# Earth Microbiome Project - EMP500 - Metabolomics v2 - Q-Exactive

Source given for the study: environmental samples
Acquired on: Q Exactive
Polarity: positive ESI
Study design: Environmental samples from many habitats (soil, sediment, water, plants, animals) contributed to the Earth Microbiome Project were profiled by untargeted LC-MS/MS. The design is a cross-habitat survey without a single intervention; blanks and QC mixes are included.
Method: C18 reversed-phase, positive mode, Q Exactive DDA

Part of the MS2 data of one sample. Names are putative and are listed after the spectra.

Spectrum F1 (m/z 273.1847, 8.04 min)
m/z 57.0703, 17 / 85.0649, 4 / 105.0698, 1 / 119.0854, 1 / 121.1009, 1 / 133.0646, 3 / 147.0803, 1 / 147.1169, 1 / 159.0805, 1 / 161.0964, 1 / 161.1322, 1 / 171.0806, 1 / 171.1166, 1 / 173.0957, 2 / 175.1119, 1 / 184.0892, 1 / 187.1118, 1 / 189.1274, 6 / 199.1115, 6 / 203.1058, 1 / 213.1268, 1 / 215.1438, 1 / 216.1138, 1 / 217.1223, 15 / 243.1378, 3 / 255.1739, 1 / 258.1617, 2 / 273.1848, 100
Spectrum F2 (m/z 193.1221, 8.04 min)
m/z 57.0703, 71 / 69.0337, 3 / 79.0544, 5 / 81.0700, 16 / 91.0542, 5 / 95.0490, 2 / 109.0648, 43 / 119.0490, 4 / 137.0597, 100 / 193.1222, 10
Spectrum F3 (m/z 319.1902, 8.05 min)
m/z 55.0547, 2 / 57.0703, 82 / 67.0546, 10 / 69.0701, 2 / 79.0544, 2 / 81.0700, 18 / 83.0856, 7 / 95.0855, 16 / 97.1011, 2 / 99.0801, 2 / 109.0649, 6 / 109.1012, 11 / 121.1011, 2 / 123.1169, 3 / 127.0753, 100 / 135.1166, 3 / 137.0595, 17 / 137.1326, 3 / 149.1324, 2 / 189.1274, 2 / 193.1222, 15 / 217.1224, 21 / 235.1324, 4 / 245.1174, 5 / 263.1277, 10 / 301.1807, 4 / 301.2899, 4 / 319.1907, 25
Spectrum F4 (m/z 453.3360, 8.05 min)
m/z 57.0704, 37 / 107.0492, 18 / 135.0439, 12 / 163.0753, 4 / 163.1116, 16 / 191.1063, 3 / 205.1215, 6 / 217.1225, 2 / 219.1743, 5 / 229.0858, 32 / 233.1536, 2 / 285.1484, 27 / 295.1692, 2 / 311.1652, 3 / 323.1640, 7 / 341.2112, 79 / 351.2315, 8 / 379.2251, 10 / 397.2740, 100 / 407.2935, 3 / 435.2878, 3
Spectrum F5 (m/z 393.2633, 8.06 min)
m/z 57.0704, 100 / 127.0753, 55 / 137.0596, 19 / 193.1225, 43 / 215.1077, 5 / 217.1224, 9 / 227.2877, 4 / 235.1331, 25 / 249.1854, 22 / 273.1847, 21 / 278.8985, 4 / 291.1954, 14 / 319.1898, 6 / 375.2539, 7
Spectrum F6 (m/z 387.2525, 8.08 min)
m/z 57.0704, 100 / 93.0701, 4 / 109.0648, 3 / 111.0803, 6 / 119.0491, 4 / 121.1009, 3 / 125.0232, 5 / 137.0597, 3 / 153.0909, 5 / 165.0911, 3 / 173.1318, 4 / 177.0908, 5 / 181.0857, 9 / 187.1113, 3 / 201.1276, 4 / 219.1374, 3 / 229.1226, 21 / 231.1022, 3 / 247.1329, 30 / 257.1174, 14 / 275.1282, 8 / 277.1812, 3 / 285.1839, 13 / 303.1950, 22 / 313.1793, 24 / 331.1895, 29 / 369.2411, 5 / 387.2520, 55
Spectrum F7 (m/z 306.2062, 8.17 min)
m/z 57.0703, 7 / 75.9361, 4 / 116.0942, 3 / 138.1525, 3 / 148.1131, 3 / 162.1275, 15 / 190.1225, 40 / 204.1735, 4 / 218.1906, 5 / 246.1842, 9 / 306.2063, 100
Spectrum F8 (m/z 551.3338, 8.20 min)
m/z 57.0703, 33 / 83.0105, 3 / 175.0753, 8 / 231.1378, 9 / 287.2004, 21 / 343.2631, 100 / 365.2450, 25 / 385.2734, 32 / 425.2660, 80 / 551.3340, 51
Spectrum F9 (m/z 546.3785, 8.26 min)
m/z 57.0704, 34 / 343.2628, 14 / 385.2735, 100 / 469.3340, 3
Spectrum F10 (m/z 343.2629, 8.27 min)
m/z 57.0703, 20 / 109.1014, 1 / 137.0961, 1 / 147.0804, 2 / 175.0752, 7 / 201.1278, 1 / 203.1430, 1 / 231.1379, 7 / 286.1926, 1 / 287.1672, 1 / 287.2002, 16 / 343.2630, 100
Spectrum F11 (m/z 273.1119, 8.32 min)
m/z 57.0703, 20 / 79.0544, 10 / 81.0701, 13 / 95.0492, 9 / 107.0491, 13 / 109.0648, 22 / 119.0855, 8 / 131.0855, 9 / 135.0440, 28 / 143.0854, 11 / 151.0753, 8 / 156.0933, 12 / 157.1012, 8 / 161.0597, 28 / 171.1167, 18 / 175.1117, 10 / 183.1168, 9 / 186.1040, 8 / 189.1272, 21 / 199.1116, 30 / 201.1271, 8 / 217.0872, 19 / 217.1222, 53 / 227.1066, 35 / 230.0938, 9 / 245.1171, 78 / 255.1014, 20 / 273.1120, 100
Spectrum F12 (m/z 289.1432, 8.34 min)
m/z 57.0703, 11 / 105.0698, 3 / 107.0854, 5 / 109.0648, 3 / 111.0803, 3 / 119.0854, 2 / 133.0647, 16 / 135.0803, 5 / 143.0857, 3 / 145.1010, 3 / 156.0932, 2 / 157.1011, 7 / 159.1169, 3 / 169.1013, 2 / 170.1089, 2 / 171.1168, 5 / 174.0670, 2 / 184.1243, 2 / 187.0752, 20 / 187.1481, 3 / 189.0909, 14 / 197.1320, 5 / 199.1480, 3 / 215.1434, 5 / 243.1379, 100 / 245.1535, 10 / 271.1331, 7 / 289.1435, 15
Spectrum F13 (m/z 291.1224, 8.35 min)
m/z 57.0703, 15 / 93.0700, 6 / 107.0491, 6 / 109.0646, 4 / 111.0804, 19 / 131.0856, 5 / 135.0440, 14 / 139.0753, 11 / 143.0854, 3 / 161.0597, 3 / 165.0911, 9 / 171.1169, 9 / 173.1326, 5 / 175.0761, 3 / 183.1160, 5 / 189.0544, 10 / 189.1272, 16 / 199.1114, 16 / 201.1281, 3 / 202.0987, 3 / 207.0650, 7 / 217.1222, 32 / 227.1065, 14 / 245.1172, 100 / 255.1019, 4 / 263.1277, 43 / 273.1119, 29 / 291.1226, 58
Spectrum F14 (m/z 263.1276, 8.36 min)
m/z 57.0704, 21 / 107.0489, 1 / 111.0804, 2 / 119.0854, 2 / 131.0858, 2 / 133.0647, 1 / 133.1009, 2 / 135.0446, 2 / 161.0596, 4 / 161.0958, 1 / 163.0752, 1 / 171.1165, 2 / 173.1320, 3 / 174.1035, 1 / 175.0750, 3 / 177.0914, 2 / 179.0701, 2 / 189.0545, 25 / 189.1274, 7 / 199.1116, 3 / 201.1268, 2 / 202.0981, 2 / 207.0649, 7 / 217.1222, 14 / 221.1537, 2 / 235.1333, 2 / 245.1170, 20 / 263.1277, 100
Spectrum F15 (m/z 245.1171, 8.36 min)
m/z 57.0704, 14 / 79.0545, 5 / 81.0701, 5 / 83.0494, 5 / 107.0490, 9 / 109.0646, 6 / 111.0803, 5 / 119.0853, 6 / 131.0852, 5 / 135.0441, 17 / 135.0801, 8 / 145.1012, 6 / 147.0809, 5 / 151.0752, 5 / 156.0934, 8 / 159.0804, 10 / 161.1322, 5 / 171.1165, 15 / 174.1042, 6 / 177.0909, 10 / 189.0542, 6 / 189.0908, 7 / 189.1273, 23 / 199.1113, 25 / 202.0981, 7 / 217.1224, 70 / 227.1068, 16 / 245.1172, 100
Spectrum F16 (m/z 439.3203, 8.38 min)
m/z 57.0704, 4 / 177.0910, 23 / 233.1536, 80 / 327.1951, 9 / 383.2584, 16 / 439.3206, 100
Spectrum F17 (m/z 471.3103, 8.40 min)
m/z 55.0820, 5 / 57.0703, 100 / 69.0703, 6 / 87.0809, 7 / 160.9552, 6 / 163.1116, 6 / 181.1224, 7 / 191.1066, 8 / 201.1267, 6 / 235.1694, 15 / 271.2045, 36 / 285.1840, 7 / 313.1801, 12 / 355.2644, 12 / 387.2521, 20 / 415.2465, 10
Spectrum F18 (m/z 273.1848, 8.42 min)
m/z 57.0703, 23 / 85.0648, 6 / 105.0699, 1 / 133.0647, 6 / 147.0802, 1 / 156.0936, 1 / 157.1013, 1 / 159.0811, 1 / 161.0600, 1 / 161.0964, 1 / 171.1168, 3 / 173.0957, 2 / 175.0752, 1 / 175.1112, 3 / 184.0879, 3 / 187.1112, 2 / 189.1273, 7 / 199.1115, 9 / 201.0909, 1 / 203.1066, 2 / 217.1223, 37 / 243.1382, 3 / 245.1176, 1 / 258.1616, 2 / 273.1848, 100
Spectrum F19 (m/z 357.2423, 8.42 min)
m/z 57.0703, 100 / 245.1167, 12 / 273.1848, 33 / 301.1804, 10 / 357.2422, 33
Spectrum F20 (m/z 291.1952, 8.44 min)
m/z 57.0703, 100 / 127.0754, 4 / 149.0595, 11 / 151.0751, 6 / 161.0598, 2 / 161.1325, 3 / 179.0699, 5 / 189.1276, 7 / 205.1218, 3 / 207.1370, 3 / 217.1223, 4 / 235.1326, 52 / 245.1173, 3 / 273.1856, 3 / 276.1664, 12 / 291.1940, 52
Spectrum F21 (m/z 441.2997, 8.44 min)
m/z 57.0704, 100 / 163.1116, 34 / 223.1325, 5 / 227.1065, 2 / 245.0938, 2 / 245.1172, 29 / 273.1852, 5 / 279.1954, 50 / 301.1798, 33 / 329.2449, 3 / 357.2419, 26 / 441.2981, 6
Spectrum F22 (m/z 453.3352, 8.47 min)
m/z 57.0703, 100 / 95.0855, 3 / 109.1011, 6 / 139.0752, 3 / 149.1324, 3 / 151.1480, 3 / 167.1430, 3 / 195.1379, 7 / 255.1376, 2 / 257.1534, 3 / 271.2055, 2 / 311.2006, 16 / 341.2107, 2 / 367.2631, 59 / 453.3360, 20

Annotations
F1 (273.1847): Composition C18H25O2+; not identified further.
Assigned peaks: 57.0703 C4H9+; 85.0649 C5H9O+; 105.0698 C8H9+; 119.0854 C9H11+; 121.1009 C9H13+; 133.0646 C9H9O+; 147.0803 C10H11O+; 147.1169 C11H15+; 159.0805 C11H11O+; 161.0964 C11H13O+; 161.1322 C12H17+; 171.0806 C12H11O+; 171.1166 C13H15+; 173.0957 C12H13O+; 175.1119 C12H15O+ loss of C6H10O; 187.1118 C13H15O+ loss of C5H10O; 189.1274 C13H17O+ loss of C5H8O; 199.1115 C14H15O+ loss of C4H10O; 203.1058 C13H15O2+ loss of C5H10; 213.1268 C15H17O+ loss of C3H8O; 215.1438 C15H19O+ loss of C3H6O; 217.1223 C14H17O2+ loss of C4H8; 243.1378 C16H19O2+ loss of C2H6; 255.1739 C18H23O+ loss of H2O; 258.1617 C17H22O2+•; 273.1848 C18H25O2+ (precursor)
F2 (193.1221): Composition C12H17O2+; not identified further. Class: Benzene and substituted derivatives. May be an in-source fragment.
Assigned peaks: 57.0703 C4H9+; 79.0544 C6H7+; 81.0700 C6H9+; 91.0542 C7H7+; 109.0648 C7H9O+ loss of C5H8O; 119.0490 C8H7O+ loss of C4H10O; 137.0597 C8H9O2+ loss of C4H8; 193.1222 C12H17O2+ (precursor)
F3 (319.1902): Composition C19H27O4+; not identified further. Confidence 0.98.
Assigned peaks: 57.0703 C4H9+; 67.0546 C5H7+; 81.0700 C6H9+; 83.0856 C6H11+; 95.0855 C7H11+; 109.0649 C7H9O+; 109.1012 C8H13+; 127.0753 C7H11O2+; 137.0595 C8H9O2+; 193.1222 C12H17O2+; 217.1224 C14H17O2+; 235.1324 C14H19O3+ loss of C5H8O; 245.1174 C15H17O3+ loss of C4H10O; 263.1277 C15H19O4+ loss of C4H8; 319.1907 C19H27O4+ (precursor)
F4 (453.3360): C30H45O3+; most likely C30H44O3 as [M+H]+. No structure assigned.
Chance of each structure for C30H44O3 [M+H]+: 1,2-bis(3,5-ditert-butyl-4-hydroxyphenyl)ethanone, CC(C)(C)c1cc(CC(=O)c2cc(C(C)(C)C)c(O)c(C(C)(C)C)c2)cc(C(C)(C)C)c1O: 0.46; something else: 0.54
Assigned peaks: 57.0704 C4H9+; 107.0492 C7H7O+; 135.0439 C8H7O2+; 163.1116 C11H15O+; 205.1215 C13H17O2+; 219.1743 C15H23O+; 229.0858 C14H13O3+; 285.1484 C18H21O3+; 341.2112 C22H29O3+; 351.2315 C24H31O2+; 397.2740 C26H37O3+ loss of C4H8
F5 (393.2633): C23H37O5+; most likely C23H36O5 as [M+H]+. No structure assigned.
Assigned peaks: 57.0704 C4H9+; 127.0753 C7H11O2+; 137.0596 C8H9O2+; 193.1225 C12H17O2+; 217.1224 C14H17O2+; 235.1331 C14H19O3+; 249.1854 C16H25O2+; 273.1847 C18H25O2+; 291.1954 C18H27O3+; 319.1898 C19H27O4+ loss of C4H10O; 375.2539 C23H35O4+ loss of H2O
F6 (387.2525): Composition C24H35O4+; not identified further.
Assigned peaks: 57.0704 C4H9+; 111.0803 C7H11O+; 119.0491 C8H7O+; 125.0232 C6H5O3+; 153.0909 C9H13O2+; 173.1318 C13H17+; 177.0908 C11H13O2+; 181.0857 C10H13O3+; 201.1276 C14H17O+; 229.1226 C15H17O2+; 247.1329 C15H19O3+; 257.1174 C16H17O3+; 275.1282 C16H19O4+; 285.1839 C19H25O2+; 303.1950 C19H27O3+ loss of C5H8O; 313.1793 C20H25O3+ loss of C4H10O; 331.1895 C20H27O4+ loss of C4H8; 387.2520 C24H35O4+ (precursor)
F7 (306.2062): Composition C18H28NO3+; not identified further. Confidence 1.00.
Assigned peaks: 57.0703 C4H9+; 162.1275 C11H16N+; 190.1225 C12H16NO+; 218.1906 C15H24N+ loss of C3H4O3; 306.2063 C18H28NO3+ (precursor)
F8 (551.3338): C32H48NaO6+; most likely C32H48O6 as [M+Na]+. No structure assigned.
Assigned peaks: 57.0703 C4H9+; 175.0753 C11H11O2+; 231.1378 C15H19O2+; 287.2004 C19H27O2+; 343.2631 C23H35O2+; 365.2450 C23H34NaO2+; 385.2734 C25H37O3+; 425.2660 C25H38NaO4+; 551.3340 C32H48NaO6+ (precursor)
F9 (546.3785): C32H52NO6+; most likely C32H48O6 as [M+NH4]+. No structure assigned. Class: Prenol lipids. Confidence 0.92.
Assigned peaks: 57.0704 C4H9+; 343.2628 C23H35O2+; 385.2735 C25H37O3+
F10 (343.2629): Composition C23H35O2+; not identified further. Confidence 0.99.
Assigned peaks: 57.0703 C4H9+; 147.0804 C10H11O+; 175.0752 C11H11O2+; 203.1430 C14H19O+; 231.1379 C15H19O2+; 287.2002 C19H27O2+ loss of C4H8; 343.2630 C23H35O2+ (precursor)
F11 (273.1119): Composition C16H17O4+; not identified further.
Assigned peaks: 57.0703 C4H9+; 79.0544 C6H7+; 81.0701 C6H9+; 95.0492 C6H7O+; 107.0491 C7H7O+; 109.0648 C7H9O+; 119.0855 C9H11+; 131.0855 C10H11+; 135.0440 C8H7O2+; 143.0854 C11H11+; 151.0753 C9H11O2+; 156.0933 C12H12+•; 157.1012 C12H13+; 161.0597 C10H9O2+; 171.1167 C13H15+; 175.1117 C12H15O+ loss of C4H2O3; 183.1168 C14H15+ loss of C2H2O4; 189.1272 C13H17O+ loss of C3O3; 199.1116 C14H15O+ loss of C2H2O3; 201.1271 C14H17O+ loss of C2O3; 217.1222 C14H17O2+ loss of C2O2; 227.1066 C15H15O2+ loss of CH2O2; 230.0938 C14H14O3+•; 245.1171 C15H17O3+ loss of CO; 255.1014 C16H15O3+ loss of H2O; 273.1120 C16H17O4+ (precursor)
F12 (289.1432): Composition C17H21O4+; not identified further. Confidence 1.00.
Assigned peaks: 57.0703 C4H9+; 107.0854 C8H11+; 133.0647 C9H9O+; 135.0803 C9H11O+; 157.1011 C12H13+; 171.1168 C13H15+; 187.0752 C12H11O2+; 189.0909 C12H13O2+; 197.1320 C15H17+ loss of C2H4O4; 215.1434 C15H19O+ loss of C2H2O3; 243.1379 C16H19O2+ loss of CH2O2; 245.1535 C16H21O2+ loss of CO2; 271.1331 C17H19O3+ loss of H2O; 289.1435 C17H21O4+ (precursor)
F13 (291.1224): Level 3: related to the [M+H]+ ion of 8,9-epoxy-14-oxo-germacra-1,10E,4,5Z,7,11-trienolide, C=C1C(=O)OC2C=C(C)CCC=C(C=O)C3OC3C12, with +CH2O (+30.0106 Da). (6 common, 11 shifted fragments) Formula C16H18O5, [M+H]+. Treat the relationship as a lead only.
Assigned peaks: 93.0700 C7H9+; 111.0804 C7H11O+; 131.0856 C10H11+; 143.0854 C11H11+; 171.1169 C13H15+; 189.0544 C11H9O3+; 189.1272 C13H17O+; 199.1114 C14H15O+ loss of C2H4O4; 201.1281 C14H17O+ loss of C2H2O4; 217.1222 C14H17O2+ loss of C2H2O3; 227.1065 C15H15O2+ loss of CH2O2 + H2O; 245.1172 C15H17O3+ loss of CH2O2; 255.1019 C16H15O3+ loss of 2 H2O; 263.1277 C15H19O4+ loss of CO; 273.1119 C16H17O4+ loss of H2O; 291.1226 C16H19O5+ (precursor)
F14 (263.1276): Composition C15H19O4+; not identified further.
Assigned peaks: 57.0704 C4H9+; 107.0489 C7H7O+; 111.0804 C7H11O+; 119.0854 C9H11+; 131.0858 C10H11+; 133.0647 C9H9O+; 133.1009 C10H13+; 135.0446 C8H7O2+; 161.0596 C10H9O2+; 161.0958 C11H13O+; 163.0752 C10H11O2+; 171.1165 C13H15+ loss of C2H4O4; 173.1320 C13H17+ loss of C2H2O4; 175.0750 C11H11O2+ loss of C4H8O2; 177.0914 C11H13O2+ loss of C4H6O2; 179.0701 C10H11O3+ loss of C5H8O; 189.0545 C11H9O3+ loss of C4H10O; 189.1274 C13H17O+ loss of C2H2O3; 199.1116 C14H15O+ loss of CH2O2 + H2O; 201.1268 C14H17O+ loss of CH2O3; 207.0649 C11H11O4+ loss of C4H8; 217.1222 C14H17O2+ loss of CH2O2; 235.1333 C14H19O3+ loss of CO; 245.1170 C15H17O3+ loss of H2O; 263.1277 C15H19O4+ (precursor)
F15 (245.1171): Composition C15H17O3+; not identified further. Confidence 1.00.
Assigned peaks: 57.0704 C4H9+; 79.0545 C6H7+; 81.0701 C6H9+; 83.0494 C5H7O+; 107.0490 C7H7O+; 109.0646 C7H9O+; 111.0803 C7H11O+; 119.0853 C9H11+; 131.0852 C10H11+; 135.0441 C8H7O2+; 135.0801 C9H11O+; 145.1012 C11H13+; 147.0809 C10H11O+ loss of C5H6O2; 151.0752 C9H11O2+ loss of C6H6O; 156.0934 C12H12+•; 159.0804 C11H11O+ loss of C4H6O2; 161.1322 C12H17+ loss of C3O3; 171.1165 C13H15+ loss of C2H2O3; 177.0909 C11H13O2+ loss of C4H4O; 189.0542 C11H9O3+ loss of C4H8; 189.0908 C12H13O2+ loss of C3H4O; 189.1273 C13H17O+ loss of C2O2; 199.1113 C14H15O+ loss of CH2O2; 217.1224 C14H17O2+ loss of CO; 227.1068 C15H15O2+ loss of H2O; 245.1172 C15H17O3+ (precursor)
F16 (439.3203): Composition C29H43O3+; not identified further. Class: Benzene and substituted derivatives.
Assigned peaks: 57.0704 C4H9+; 177.0910 C11H13O2+; 233.1536 C15H21O2+; 327.1951 C21H27O3+; 383.2584 C25H35O3+ loss of C4H8; 439.3206 C29H43O3+ (precursor)
F17 (471.3103): Composition C29H43O5+; not identified further. Confidence 0.93.
Assigned peaks: 57.0703 C4H9+; 69.0703 C5H9+; 87.0809 C5H11O+; 163.1116 C11H15O+; 181.1224 C11H17O2+; 191.1066 C12H15O2+; 201.1267 C14H17O+; 235.1694 C15H23O2+; 285.1840 C19H25O2+; 313.1801 C20H25O3+; 387.2521 C24H35O4+ loss of C5H8O
F18 (273.1848): Composition C18H25O2+; not identified further.
Assigned peaks: 57.0703 C4H9+; 85.0648 C5H9O+; 133.0647 C9H9O+; 157.1013 C12H13+; 171.1168 C13H15+; 173.0957 C12H13O+; 175.1112 C12H15O+ loss of C6H10O; 187.1112 C13H15O+ loss of C5H10O; 189.1273 C13H17O+ loss of C5H8O; 199.1115 C14H15O+ loss of C4H10O; 203.1066 C13H15O2+ loss of C5H10; 217.1223 C14H17O2+ loss of C4H8; 243.1382 C16H19O2+ loss of C2H6; 273.1848 C18H25O2+ (precursor)
F19 (357.2423): Composition C23H33O3+; not identified further. Confidence 0.99.
Assigned peaks: 57.0703 C4H9+; 245.1167 C15H17O3+; 273.1848 C18H25O2+ loss of C5H8O; 301.1804 C19H25O3+ loss of C4H8; 357.2422 C23H33O3+ (precursor)
F20 (291.1952): Composition C18H27O3+; not identified further. Confidence 0.99.
Assigned peaks: 57.0703 C4H9+; 149.0595 C9H9O2+; 151.0751 C9H11O2+; 179.0699 C10H11O3+; 189.1276 C13H17O+; 217.1223 C14H17O2+ loss of C4H10O; 235.1326 C14H19O3+ loss of C4H8; 291.1940 C18H27O3+ (precursor)
F21 (441.2997): Ion formula probably C28H41O4+. Confidence 0.79.
Assigned peaks: 57.0704 C4H9+; 163.1116 C11H15O+; 223.1325 C13H19O3+; 245.1172 C15H17O3+; 273.1852 C18H25O2+; 279.1954 C17H27O3+; 301.1798 C19H25O3+; 357.2419 C23H33O3+ loss of C5H8O; 441.2981 C28H41O4+ (precursor)
F22 (453.3352): Composition C30H45O3+; not identified further.
Assigned peaks: 57.0703 C4H9+; 109.1011 C8H13+; 195.1379 C12H19O2+; 311.2006 C21H27O2+; 367.2631 C25H35O2+ loss of C5H10O; 453.3360 C30H45O3+ (precursor)
